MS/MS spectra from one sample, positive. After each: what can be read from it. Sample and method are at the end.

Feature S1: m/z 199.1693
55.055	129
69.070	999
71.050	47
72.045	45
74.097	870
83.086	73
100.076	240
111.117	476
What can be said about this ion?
Fragments: 111.117 C8H15+, 69.070 C5H9+, 55.055 C4H7+. Ion C12H23O2+, likely [M+H]+ of C12H22O2; structure open. Retention 6.0 min.

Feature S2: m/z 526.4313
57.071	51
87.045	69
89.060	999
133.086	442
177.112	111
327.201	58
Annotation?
Fragment formulas: 327.201 C14H31O8+, 87.045 C4H7O2+, 57.071 C4H9+. Ion C27H60NO8+, likely [M+NH4]+ of C27H56O8; structure open. Likely class: Organooxygen compounds. Retention 6.0 min.
Candidates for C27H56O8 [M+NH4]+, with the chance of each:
  CCCCCCCCCCCCCOCCOCCOCCOCCOCCOCCOCCO (19%)
  CCCCCCCCCCCC(C)OCCOCCOCCOCCOCCOCCOCCO (in silico) (10%)
  other (71%)

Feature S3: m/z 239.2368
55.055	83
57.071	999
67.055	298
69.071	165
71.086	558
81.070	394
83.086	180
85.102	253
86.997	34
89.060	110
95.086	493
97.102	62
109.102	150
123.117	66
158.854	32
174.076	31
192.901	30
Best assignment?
Main product ions: 95.086 C7H11+, 85.102 C6H13+, 81.070 C6H9+, 71.086 C5H11+, 67.055 C5H7+, 57.071 C4H9+. The ion is C16H31O+. Likely class: Fatty Acyls. Retention 6.1 min.

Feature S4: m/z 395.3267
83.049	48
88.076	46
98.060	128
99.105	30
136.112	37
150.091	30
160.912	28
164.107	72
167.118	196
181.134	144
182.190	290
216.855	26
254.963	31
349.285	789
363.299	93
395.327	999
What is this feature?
Peaks explained: 349.285 C21H37N2O2+, 182.190 C12H24N+. Best ion formula, uncertain: C23H43N2O3+. Retention 6.2 min.

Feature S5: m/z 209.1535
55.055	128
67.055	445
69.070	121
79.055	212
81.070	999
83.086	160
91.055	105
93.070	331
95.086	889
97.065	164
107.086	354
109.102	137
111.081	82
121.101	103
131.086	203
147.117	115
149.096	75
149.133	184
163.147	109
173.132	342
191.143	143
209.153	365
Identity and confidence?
Fragments: 107.086 C8H11+, 95.086 C7H11+, 81.070 C6H9+, 67.055 C5H7+. The ion is C13H21O2+. Retention 6.2 min.

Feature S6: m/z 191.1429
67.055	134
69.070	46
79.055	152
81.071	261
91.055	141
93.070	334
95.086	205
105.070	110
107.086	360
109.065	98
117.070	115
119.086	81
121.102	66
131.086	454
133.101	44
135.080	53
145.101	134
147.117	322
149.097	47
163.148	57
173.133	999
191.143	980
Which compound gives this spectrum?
Fragment formulas: 173.133 C13H17+, 131.086 C10H11+, 107.086 C8H11+, 93.070 C7H9+. The ion is C13H19O+. Retention 6.2 min.

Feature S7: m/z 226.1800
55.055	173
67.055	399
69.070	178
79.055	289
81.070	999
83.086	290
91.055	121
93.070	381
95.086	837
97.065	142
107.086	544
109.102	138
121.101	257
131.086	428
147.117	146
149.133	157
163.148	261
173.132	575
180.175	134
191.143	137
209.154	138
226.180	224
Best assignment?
Assigned ions: 173.132 C13H17+, 107.086 C8H11+, 95.086 C7H11+, 81.070 C6H9+. The ion is C13H24NO2+. Retention 6.2 min.

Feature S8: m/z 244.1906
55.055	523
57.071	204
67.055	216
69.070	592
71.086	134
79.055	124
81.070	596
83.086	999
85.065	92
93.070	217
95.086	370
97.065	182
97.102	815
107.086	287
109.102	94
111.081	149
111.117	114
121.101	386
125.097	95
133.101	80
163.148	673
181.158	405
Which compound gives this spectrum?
The ion is C13H26NO3+. Likely class: Fatty Acyls. Retention 6.2 min.

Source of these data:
Organisms in the study include: Botrytis cinerea, Bacillus subtilis
Mass spectrometer: Q Exactive HF
Run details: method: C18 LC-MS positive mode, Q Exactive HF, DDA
Dataset: Botrytis-Bacillus - Interaction
